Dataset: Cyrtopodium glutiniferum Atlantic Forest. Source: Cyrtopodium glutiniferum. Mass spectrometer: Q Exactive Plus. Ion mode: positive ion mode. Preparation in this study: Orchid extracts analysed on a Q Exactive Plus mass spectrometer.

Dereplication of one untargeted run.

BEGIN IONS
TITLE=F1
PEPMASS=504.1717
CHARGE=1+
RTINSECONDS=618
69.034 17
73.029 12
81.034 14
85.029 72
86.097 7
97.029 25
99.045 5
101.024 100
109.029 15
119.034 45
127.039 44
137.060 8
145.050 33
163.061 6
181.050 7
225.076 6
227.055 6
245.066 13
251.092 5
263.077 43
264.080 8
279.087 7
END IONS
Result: Likely formula C21H26O13 ([M+NH4]+, ion C21H30NO13+). Estimated probability 0.96.
Peak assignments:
69.034: C4H5O+
73.029: C3H5O2+
81.034: C5H5O+
85.029: C4H5O2+
97.029: C5H5O2+
99.045: C5H7O2+
101.024: C4H5O3+
109.029: C6H5O2+
119.034: C4H7O4+
127.039: C6H7O3+
137.060: C8H9O2+
145.050: C6H9O4+
163.061: C6H11O5+
181.050: C9H9O4+
225.076: C11H13O5+
263.077: C10H15O8+
279.087: C14H15O6+

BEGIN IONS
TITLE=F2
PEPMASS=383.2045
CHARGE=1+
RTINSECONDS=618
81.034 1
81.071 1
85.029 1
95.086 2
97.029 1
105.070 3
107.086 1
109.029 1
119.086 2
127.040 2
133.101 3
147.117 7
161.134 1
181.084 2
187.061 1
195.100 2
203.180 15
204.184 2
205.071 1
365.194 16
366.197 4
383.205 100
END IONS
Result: Likely formula C18H32O7 ([M+Na]+, ion C18H32NaO7+). Estimated probability 0.98.
Peak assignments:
81.034: C5H5O+
81.071: C6H9+
85.029: C4H5O2+
95.086: C7H11+
97.029: C5H5O2+
105.070: C8H9+
107.086: C8H11+
109.029: C6H5O2+
119.086: C9H11+
127.040: C6H7O3+
133.101: C10H13+
147.117: C11H15+
161.134: C12H17+
181.084: C8H14NaO3+
187.061: C8H11O5+
195.100: C9H16NaO3+
203.180: C15H23+
205.071: C8H13O6+
365.194: C18H30NaO6+ loss of H2O
383.205: C18H32NaO7+ (precursor)

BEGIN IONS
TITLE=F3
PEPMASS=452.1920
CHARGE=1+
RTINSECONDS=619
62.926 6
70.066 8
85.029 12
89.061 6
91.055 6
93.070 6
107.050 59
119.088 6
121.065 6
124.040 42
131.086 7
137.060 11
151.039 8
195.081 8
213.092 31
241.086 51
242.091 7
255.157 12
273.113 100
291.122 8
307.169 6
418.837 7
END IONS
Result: Composition C22H30NO9+; not identified further. Estimated probability 0.97.
Peak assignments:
85.029: C4H5O2+
89.061: C4H9O2+
91.055: C7H7+
93.070: C7H9+
107.050: C7H7O+
121.065: C8H9O+
131.086: C10H11+
137.060: C8H9O2+
151.039: C8H7O3+
195.081: C14H11O+
213.092: C14H13O2+
241.086: C15H13O3+
273.113: C16H17O4+

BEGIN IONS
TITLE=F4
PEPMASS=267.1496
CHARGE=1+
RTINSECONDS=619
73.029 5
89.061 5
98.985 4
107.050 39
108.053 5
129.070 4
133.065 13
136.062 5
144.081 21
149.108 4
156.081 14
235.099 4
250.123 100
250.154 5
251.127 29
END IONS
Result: Composition C17H19N2O+; not identified further. Estimated probability 1.00.
Peak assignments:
107.050: C7H7O+
129.070: C10H9+
133.065: C9H9O+
144.081: C10H10N+
149.108: C9H13N2+
156.081: C11H10N+
250.123: C17H16NO+ loss of NH3

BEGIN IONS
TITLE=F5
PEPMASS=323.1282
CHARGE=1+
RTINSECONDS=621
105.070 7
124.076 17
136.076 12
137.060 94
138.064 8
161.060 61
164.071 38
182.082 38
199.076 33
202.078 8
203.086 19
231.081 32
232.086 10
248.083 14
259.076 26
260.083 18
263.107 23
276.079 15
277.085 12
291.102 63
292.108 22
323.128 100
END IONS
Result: Composition C20H19O4+; not identified further. Estimated probability 1.00.
Peak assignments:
105.070: C8H9+
137.060: C8H9O2+
161.060: C10H9O2+
199.076: C13H11O2+
203.086: C16H11+
231.081: C17H11O+ loss of C3H8O3
248.083: C17H12O2+•
259.076: C18H11O2+ loss of C2H8O2
263.107: C18H15O2+ loss of C2H4O2
276.079: C18H12O3+•
291.102: C19H15O3+ loss of CH4O
323.128: C20H19O4+ (precursor)

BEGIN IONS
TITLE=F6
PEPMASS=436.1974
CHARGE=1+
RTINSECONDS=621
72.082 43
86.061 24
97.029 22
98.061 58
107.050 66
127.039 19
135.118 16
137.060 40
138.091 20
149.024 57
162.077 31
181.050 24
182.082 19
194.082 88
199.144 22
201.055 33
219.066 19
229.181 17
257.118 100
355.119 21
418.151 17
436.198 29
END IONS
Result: Composition C22H30NO8+; not identified further. Estimated probability 0.96.
Peak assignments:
97.029: C5H5O2+
107.050: C7H7O+
127.039: C6H7O3+
135.118: C10H15+
137.060: C8H9O2+
149.024: C8H5O3+
162.077: C6H12NO4+
181.050: C9H9O4+
182.082: C9H12NO3+
194.082: C10H12NO3+
201.055: C12H9O3+
219.066: C12H11O4+
229.181: C13H25O3+
257.118: C16H17O3+
355.119: C20H19O6+ loss of C2H11NO2
436.198: C22H30NO8+ (precursor)

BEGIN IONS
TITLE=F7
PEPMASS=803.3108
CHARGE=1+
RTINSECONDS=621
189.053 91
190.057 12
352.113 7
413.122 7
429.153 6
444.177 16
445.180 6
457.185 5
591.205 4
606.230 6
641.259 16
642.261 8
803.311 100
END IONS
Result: Likely formula C38H52O17 ([M+Na]+, ion C38H52NaO17+). Estimated probability 0.98.
Chance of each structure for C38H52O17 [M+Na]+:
COc1cc(C(O)C(CO)Oc2c(OC)cc(CC(CO)C(CO)Cc3cc(OC)c(OC4OC(CO)C(O)C(O)C4O)c(OC)c3)cc2OC)ccc1O (in silico) (0.14)
something else (0.86)
Peak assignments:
189.053: C9H10NaO3+
413.122: C20H22NaO8+
444.177: C22H29NaO8+•
457.185: C23H30NaO8+
641.259: C32H42NaO12+
803.311: C38H52NaO17+ (precursor)

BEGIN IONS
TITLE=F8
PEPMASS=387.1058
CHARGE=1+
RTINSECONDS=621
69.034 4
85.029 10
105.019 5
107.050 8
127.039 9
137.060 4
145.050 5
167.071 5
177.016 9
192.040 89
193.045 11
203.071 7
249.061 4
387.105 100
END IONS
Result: Likely formula C18H20O8 ([M+Na]+, ion C18H20NaO8+). Estimated probability 0.92.
Peak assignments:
69.034: C4H5O+
85.029: C4H5O2+
105.019: C3H5O4+
107.050: C7H7O+
127.039: C6H7O3+
137.060: C8H9O2+
145.050: C6H9O4+
167.071: C9H11O3+
177.016: C7H6NaO4+
192.040: C8H9NaO4+•
203.071: C12H11O3+
249.061: C9H13O8+
387.105: C18H20NaO8+ (precursor)

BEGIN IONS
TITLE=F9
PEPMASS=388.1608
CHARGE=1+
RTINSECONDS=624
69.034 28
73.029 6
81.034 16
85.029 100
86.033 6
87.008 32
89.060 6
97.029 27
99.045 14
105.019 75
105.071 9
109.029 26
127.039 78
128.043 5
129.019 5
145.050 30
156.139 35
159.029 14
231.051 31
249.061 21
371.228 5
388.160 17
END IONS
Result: Composition C17H26NO9+; not identified further. Class: Organooxygen compounds. Estimated probability 1.00.
Peak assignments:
69.034: C4H5O+
73.029: C3H5O2+
81.034: C5H5O+
85.029: C4H5O2+
87.008: C3H3O3+
89.060: C4H9O2+
97.029: C5H5O2+
99.045: C5H7O2+
105.019: C3H5O4+
105.071: C8H9+
109.029: C6H5O2+
127.039: C6H7O3+
129.019: C5H5O4+
145.050: C6H9O4+
156.139: C9H18NO+
159.029: C6H7O5+
231.051: C9H11O7+
249.061: C9H13O8+
388.160: C17H26NO9+ (precursor)

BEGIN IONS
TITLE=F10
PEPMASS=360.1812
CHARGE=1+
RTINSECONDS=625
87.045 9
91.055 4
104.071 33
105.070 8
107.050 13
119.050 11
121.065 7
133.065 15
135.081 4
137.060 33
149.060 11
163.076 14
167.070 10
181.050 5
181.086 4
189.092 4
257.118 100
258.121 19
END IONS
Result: Composition C20H26NO5+; not identified further. Estimated probability 0.96.
Peak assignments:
87.045: C4H7O2+
91.055: C7H7+
105.070: C8H9+
107.050: C7H7O+
119.050: C8H7O+
121.065: C8H9O+
133.065: C9H9O+
135.081: C9H11O+
137.060: C8H9O2+
149.060: C9H9O2+
163.076: C10H11O2+
167.070: C9H11O3+
181.050: C9H9O4+
181.086: C10H13O3+
189.092: C12H13O2+
257.118: C16H17O3+

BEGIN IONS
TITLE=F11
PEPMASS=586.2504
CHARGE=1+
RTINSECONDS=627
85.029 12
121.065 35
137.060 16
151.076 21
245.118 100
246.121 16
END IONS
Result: Likely formula C27H36O13 ([M+NH4]+, ion C27H40NO13+). Class: Stilbenes. Estimated probability 1.00.
Peak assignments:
85.029: C4H5O2+
121.065: C8H9O+
137.060: C8H9O2+
151.076: C9H11O2+
245.118: C15H17O3+

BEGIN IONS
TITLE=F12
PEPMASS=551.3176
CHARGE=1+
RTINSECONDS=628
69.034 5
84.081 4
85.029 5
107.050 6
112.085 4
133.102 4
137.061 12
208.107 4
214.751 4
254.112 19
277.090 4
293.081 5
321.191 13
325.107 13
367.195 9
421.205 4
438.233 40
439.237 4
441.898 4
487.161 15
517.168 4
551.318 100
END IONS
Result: Likely formula C24H44N6O7 ([M+Na]+, ion C24H44N6NaO7+). Class: Carboxylic acids and derivatives. This ion alone may not settle the call. Estimated probability 0.92.
Peak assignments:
69.034: C4H5O+
84.081: C5H10N+
85.029: C4H5O2+
107.050: C7H7O+
112.085: C3H11N3Na+
133.102: C10H13+
137.061: C8H9O2+
208.107: C8H15N3NaO2+
254.112: C9H17N3NaO4+
277.090: C7H13N6O6+
321.191: C14H26N4NaO3+
367.195: C12H27N6O7+
438.233: C18H33N5NaO6+
551.318: C24H44N6NaO7+ (precursor)

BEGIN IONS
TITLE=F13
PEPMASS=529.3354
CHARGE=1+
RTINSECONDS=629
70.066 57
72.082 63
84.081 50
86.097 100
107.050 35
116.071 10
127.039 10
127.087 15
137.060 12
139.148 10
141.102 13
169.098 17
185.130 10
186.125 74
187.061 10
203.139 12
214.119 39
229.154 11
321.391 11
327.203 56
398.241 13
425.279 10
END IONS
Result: Likely formula C24H44N6O7 ([M+H]+, ion C24H45N6O7+). Class: Carboxylic acids and derivatives. Estimated probability 0.98.
Peak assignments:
70.066: C4H8N+
72.082: C4H10N+
84.081: C5H10N+
86.097: C5H12N+
107.050: C7H7O+
116.071: C5H10NO2+
127.039: C6H7O3+
127.087: C6H11N2O+
137.060: C8H9O2+
139.148: C10H19+
141.102: C7H13N2O+
169.098: C8H13N2O2+
185.130: C9H17N2O2+
186.125: C8H16N3O2+
187.061: C8H11O5+
203.139: C9H19N2O3+
214.119: C9H16N3O3+
398.241: C18H32N5O5+

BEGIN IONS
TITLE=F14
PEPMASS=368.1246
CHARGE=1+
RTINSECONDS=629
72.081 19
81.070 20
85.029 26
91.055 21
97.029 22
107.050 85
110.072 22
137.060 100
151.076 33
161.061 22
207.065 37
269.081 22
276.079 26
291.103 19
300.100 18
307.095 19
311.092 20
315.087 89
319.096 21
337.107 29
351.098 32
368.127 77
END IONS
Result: Likely formula C19H17N3O5 ([M+H]+, ion C19H18N3O5+). Estimated probability 0.84.
Peak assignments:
72.081: C4H10N+
81.070: C6H9+
85.029: C4H5O2+
91.055: C7H7+
97.029: C5H5O2+
107.050: C7H7O+
110.072: C5H8N3+
137.060: C8H9O2+
151.076: C9H11O2+
161.061: C10H9O2+
207.065: C11H11O4+
269.081: C14H11N3O3+•
276.079: C16H10N3O2+ loss of C3H8O3
300.100: C15H14N3O4+ loss of C4H4O
311.092: C16H13N3O4+•
315.087: C15H13N3O5+•
319.096: C18H13N3O3+•
337.107: C18H15N3O4+•
368.127: C19H18N3O5+ (precursor)

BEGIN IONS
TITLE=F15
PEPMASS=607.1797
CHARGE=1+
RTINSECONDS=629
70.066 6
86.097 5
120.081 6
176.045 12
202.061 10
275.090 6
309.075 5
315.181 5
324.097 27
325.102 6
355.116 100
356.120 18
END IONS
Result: Likely formula C27H36O13 ([M+K]+, ion C27H36KO13+). Class: Stilbenes. This ion alone may not settle the call. Estimated probability 0.92.
Peak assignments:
275.090: C10H20KO6+
309.075: C13H18KO6+
315.181: C16H27O6+
355.116: C15H24KO7+

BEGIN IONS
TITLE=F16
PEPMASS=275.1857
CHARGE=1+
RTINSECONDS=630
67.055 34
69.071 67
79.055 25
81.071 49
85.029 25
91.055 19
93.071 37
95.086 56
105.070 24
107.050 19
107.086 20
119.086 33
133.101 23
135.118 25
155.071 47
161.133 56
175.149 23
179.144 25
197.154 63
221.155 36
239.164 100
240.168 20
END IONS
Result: Likely formula C14H26O5 ([M+H]+, ion C14H27O5+). Estimated probability 0.96.
Peak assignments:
67.055: C5H7+
69.071: C5H9+
79.055: C6H7+
81.071: C6H9+
85.029: C4H5O2+
91.055: C7H7+
93.071: C7H9+
95.086: C7H11+
105.070: C8H9+
107.050: C7H7O+
107.086: C8H11+
119.086: C9H11+
133.101: C10H13+
135.118: C10H15+
161.133: C12H17+
175.149: C13H19+
179.144: C12H19O+ loss of C2H8O4
197.154: C12H21O2+ loss of C2H6O3
221.155: C14H21O2+ loss of 3 H2O
239.164: C14H23O3+ loss of 2 H2O

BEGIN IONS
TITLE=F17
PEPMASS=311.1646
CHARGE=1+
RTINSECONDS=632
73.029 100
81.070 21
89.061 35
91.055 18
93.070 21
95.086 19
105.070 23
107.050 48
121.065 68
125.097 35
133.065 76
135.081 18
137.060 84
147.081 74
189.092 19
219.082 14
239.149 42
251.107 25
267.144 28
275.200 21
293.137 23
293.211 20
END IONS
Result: Composition C20H23O3+; not identified further. Estimated probability 1.00.
Peak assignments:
73.029: C3H5O2+
81.070: C6H9+
91.055: C7H7+
93.070: C7H9+
95.086: C7H11+
105.070: C8H9+
107.050: C7H7O+
121.065: C8H9O+
125.097: C8H13O+
133.065: C9H9O+
135.081: C9H11O+
137.060: C8H9O2+
147.081: C10H11O+
189.092: C12H13O2+

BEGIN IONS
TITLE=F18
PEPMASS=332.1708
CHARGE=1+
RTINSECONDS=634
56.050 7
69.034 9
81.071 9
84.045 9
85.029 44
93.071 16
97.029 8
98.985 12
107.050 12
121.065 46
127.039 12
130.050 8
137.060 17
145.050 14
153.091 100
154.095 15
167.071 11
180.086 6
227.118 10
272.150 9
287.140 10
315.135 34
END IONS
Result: Likely formula C15H22O7 ([M+NH4]+, ion C15H26NO7+). Estimated probability 0.98.
Peak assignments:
69.034: C4H5O+
81.071: C6H9+
85.029: C4H5O2+
93.071: C7H9+
97.029: C5H5O2+
107.050: C7H7O+
121.065: C8H9O+
127.039: C6H7O3+
137.060: C8H9O2+
145.050: C6H9O4+
153.091: C9H13O2+
167.071: C9H11O3+
272.150: C13H22NO5+ loss of C2H4O2

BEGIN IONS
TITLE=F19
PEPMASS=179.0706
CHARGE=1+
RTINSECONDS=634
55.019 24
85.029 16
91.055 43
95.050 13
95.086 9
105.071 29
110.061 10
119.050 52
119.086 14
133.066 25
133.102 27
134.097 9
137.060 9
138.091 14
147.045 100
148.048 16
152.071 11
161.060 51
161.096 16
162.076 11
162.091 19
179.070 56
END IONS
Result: Formula C10H10O3, ion [M+H]+. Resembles Coniferyl aldehyde (COc1cc(C=CC=O)ccc1O) but not peak for peak; possibly an isomer. Belongs to Benzenoids > Phenols.
Peak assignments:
55.019: C3H3O+
85.029: C4H5O2+ loss of C6H6O
91.055: C7H7+ loss of C3H4O3
95.050: C6H7O+ loss of C4H4O2
95.086: C7H11+ loss of C3O3
105.071: C8H9+ loss of C2H2O3
119.050: C8H7O+ loss of C2H4O2
133.066: C9H9O+ loss of CH2O2
137.060: C8H9O2+ loss of C2H2O
147.045: C9H7O2+ loss of CH4O
161.060: C10H9O2+ loss of H2O
179.070: C10H11O3+ (precursor)

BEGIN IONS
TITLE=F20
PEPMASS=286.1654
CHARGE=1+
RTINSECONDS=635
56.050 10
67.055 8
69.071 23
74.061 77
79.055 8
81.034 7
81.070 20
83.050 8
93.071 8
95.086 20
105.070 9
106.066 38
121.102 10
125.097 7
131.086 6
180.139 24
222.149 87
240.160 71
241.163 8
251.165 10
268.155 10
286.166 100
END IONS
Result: Composition C14H24NO5+; not identified further. Estimated probability 0.99.
Peak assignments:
56.050: C3H6N+
67.055: C5H7+
69.071: C5H9+
74.061: C3H8NO+
79.055: C6H7+
81.034: C5H5O+
81.070: C6H9+
83.050: C5H7O+
93.071: C7H9+
95.086: C7H11+
105.070: C8H9+
106.066: C7H8N+
121.102: C9H13+
125.097: C8H13O+
131.086: C10H11+
180.139: C11H18NO+
222.149: C13H20NO2+ loss of CH2O2 + H2O
240.160: C13H22NO3+ loss of CH2O2
268.155: C14H22NO4+ loss of H2O
286.166: C14H24NO5+ (precursor)
